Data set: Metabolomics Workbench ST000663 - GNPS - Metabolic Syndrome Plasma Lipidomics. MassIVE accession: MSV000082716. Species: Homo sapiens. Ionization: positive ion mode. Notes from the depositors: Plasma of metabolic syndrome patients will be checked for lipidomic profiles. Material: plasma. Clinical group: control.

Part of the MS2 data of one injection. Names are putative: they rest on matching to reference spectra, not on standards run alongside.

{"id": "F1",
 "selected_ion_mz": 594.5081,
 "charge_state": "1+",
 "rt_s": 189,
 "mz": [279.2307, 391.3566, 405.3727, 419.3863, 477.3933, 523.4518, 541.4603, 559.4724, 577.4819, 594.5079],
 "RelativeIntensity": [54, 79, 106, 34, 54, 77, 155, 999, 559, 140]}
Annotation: Main product ions: 577.4819 C36H65O5+, 559.4724 C36H63O4+, 541.4603 C36H61O3+, 523.4518 C36H59O2+, 405.3727 C27H49O2+, 391.3566 C26H47O2+. Ion C36H68NO5+, likely [M+NH4]+ of C36H64O5; structure open. Confidence 0.87.

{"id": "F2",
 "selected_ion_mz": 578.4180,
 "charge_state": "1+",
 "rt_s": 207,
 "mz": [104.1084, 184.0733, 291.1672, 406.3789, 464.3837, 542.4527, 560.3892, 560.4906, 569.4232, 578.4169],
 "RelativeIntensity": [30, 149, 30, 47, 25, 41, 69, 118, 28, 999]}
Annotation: Lipid: LPC 22:1 (C30H60NO7P, [M+H]+). Double-bond position and branching are not determined.

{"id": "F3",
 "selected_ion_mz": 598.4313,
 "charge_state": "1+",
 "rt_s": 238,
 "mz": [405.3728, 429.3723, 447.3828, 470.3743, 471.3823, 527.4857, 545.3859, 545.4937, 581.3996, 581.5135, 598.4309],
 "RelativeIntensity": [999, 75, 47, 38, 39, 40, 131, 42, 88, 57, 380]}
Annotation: Main product ions: 545.3859 C33H53O6+, 429.3723 C29H49O2+, 405.3728 C27H49O2+. Ion C33H60NO8+, likely [M+NH4]+ of C33H56O8; structure open. Confidence 0.94.
Structure candidates for C33H56O8 [M+NH4]+, most likely first: CCCCCCCCCCCCCCCCCCCCCc1cc(O)cc(OC2OC(C(=O)O)C(O)C(O)C2O)c1 (in silico) (0.21); something else (0.79)

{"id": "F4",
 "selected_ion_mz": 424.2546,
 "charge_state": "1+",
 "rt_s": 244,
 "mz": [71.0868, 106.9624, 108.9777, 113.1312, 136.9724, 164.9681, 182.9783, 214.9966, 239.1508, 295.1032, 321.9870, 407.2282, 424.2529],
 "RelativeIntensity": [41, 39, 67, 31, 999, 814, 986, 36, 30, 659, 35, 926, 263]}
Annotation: Peaks explained: 407.2282 C20H39O4S2+, 182.9783 C4H7O4S2+, 136.9724 C3H5O2S2+. Ion C20H42NO4S2+, likely [M+NH4]+ of C20H38O4S2; structure open. Confidence 0.95.
Structure candidates for C20H38O4S2 [M+NH4]+, most likely first: CCCCC(CC)COC(=O)CSSCC(=O)OCC(CC)CCCC (0.29); CC(C)CCCCCOC(=O)CSSCC(=O)OCCCCCC(C)C (0.14); octyl 2-[(2-octoxy-2-oxoethyl)disulfanyl]acetate, CCCCCCCCOC(=O)CSSCC(=O)OCCCCCCCC (0.07); CCCCC(C)CCOC(=O)CSSCC(=O)OCCC(C)CCCC (0.04); CC(C)CCC(C)COC(=O)CSSCC(=O)OCC(C)CCC(C)C (0.03); something else (0.43)

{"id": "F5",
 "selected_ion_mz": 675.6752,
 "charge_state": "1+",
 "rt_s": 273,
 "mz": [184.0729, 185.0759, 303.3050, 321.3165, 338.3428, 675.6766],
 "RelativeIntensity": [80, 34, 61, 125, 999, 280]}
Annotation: The ion is C44H87N2O2+. Likely class: Fatty Acyls. Confidence 0.98.

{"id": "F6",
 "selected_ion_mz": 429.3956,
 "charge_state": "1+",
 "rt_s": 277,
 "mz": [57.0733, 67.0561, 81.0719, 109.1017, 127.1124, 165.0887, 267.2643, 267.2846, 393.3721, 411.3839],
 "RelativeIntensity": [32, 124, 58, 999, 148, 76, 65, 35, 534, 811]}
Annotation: Main product ions: 411.3839 C26H51O3+, 393.3721 C26H49O2+, 109.1017 C8H13+. Ion C26H53O4+, likely [M+H]+ of C26H52O4; structure open. Likely class: Fatty Acyls. Confidence 1.00.

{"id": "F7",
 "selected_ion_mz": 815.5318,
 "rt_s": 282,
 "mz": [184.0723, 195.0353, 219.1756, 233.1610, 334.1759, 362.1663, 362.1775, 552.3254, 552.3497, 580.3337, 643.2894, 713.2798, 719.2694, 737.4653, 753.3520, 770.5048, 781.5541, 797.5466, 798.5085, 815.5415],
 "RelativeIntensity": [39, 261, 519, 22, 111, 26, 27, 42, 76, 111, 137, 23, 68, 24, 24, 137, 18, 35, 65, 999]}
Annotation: No confident match or formula.

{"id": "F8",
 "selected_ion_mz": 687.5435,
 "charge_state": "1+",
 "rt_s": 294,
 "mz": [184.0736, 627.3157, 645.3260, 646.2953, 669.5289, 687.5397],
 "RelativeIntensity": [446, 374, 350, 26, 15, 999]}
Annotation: sphingomyelin; SM 33:2;O2; C38H75N2O6P; [M+H]+. Only the total of carbons and double bonds is known.

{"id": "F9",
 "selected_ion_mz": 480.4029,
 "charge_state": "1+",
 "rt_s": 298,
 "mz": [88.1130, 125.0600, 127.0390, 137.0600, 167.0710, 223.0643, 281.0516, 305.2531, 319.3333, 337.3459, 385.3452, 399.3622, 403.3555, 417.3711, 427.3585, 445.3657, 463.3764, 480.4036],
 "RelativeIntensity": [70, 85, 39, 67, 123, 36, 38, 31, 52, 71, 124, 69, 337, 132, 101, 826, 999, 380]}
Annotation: Fragment formulas: 463.3764 C29H51O4+, 445.3657 C29H49O3+, 403.3555 C27H47O2+. The ion is C29H54NO4+. Confidence 0.99.

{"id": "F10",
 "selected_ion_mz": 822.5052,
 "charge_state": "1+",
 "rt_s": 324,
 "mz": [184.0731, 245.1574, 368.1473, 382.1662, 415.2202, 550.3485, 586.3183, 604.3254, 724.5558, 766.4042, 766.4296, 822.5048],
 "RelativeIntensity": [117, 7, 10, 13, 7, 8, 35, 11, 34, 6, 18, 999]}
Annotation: Fragment formulas: 382.1662 C22H24NO5+, 184.0731 C5H15NO4P+. Lipid: PC 40:12 (C48H72NO8P, [M+H]+). Sum composition; the individual chains are not resolved.

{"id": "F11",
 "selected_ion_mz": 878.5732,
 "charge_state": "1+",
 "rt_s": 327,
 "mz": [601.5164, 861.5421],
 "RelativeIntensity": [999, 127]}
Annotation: Ion C45H85NO13P+, likely [M+NH4]+ of C45H81O13P; structure open. Confidence 0.95.

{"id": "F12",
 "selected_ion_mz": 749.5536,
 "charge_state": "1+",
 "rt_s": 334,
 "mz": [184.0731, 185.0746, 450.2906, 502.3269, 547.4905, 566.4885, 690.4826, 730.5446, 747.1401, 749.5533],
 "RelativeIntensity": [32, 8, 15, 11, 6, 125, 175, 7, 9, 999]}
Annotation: Ion C41H79N2NaO6P+, likely [M+Na]+ of C41H79N2O6P; structure open. Likely class: Sphingolipids. Confidence 0.98.

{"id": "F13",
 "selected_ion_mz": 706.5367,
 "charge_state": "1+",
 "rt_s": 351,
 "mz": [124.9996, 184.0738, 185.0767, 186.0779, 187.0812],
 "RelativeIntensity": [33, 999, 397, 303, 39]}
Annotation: phosphatidylcholine; PC 30:0; C38H76NO8P; [M+H]+.

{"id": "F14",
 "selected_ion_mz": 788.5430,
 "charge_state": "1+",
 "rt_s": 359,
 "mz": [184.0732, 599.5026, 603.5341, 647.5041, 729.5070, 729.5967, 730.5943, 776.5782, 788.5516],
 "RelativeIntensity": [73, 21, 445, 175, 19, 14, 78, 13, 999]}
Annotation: Peaks explained: 729.5070 C40H74O9P+, 647.5041 C36H72O7P+, 603.5341 C39H71O4+, 599.5026 C39H67O4+. phosphatidylserine; PS 36:2; C42H78NO10P; [M+H]+.

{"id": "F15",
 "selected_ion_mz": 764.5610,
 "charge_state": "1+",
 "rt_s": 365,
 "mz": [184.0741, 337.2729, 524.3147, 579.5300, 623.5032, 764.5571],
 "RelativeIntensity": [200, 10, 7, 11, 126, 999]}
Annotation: Main product ions: 337.2729 C21H37O3+, 184.0741 C5H15NO4P+. Level 3: PC O-36:6 | C44H78NO7P | [M+H]+. Only the total of carbons and double bonds is known.

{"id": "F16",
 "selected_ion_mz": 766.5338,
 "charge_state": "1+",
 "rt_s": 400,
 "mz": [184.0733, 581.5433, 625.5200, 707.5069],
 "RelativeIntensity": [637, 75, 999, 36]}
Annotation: The ion is C43H77NO8P+. Likely class: Glycerophospholipids. Confidence 1.00.

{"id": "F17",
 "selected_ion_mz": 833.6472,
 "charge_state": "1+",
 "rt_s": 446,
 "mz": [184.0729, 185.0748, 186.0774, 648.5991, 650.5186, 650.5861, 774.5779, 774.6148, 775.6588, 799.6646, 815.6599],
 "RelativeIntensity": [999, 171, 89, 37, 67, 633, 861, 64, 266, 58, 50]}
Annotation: The ion is C47H91N2NaO6P+. Likely class: Sphingolipids. Confidence 0.99.

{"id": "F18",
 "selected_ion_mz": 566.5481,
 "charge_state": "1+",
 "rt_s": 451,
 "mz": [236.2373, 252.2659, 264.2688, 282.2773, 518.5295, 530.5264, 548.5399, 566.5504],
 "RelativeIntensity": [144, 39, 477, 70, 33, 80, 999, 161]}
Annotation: Fragments: 548.5399 C36H70NO2+, 264.2688 C18H34N+, 236.2373 C16H30N+. Lipid: Cer 36:1;O2 (C36H71NO3, [M+H]+). Only the total of carbons and double bonds is known.

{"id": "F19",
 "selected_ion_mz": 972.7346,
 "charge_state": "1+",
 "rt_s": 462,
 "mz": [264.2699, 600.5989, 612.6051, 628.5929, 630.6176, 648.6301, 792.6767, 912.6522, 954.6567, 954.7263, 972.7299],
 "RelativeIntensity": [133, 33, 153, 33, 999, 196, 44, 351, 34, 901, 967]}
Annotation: Tentative: Hex2Cer 18:1;O2/24:1 (C54H101NO13, [M+H]+).

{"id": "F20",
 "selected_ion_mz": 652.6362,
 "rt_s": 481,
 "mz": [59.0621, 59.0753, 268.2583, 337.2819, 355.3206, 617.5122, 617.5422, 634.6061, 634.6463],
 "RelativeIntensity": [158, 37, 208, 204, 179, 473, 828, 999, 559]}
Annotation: Unassigned.

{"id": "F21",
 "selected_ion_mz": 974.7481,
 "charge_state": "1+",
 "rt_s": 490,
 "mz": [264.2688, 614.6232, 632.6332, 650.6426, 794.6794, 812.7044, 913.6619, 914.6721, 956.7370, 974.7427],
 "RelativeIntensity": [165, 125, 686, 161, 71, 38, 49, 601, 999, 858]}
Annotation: Fragment formulas: 956.7370 C54H102NO12+, 632.6332 C42H82NO2+, 264.2688 C18H34N+. Level 4: C54H103NO13 | [M+H]+.

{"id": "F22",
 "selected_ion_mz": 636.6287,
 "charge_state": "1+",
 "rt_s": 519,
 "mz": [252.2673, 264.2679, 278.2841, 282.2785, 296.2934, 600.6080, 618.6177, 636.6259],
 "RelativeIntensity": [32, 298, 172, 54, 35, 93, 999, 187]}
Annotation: Peaks explained: 618.6177 C41H80NO2+, 600.6080 C41H78NO+, 278.2841 C19H36N+, 264.2679 C18H34N+. The ion is C41H82NO3+. Likely class: Sphingolipids. Confidence 1.00.
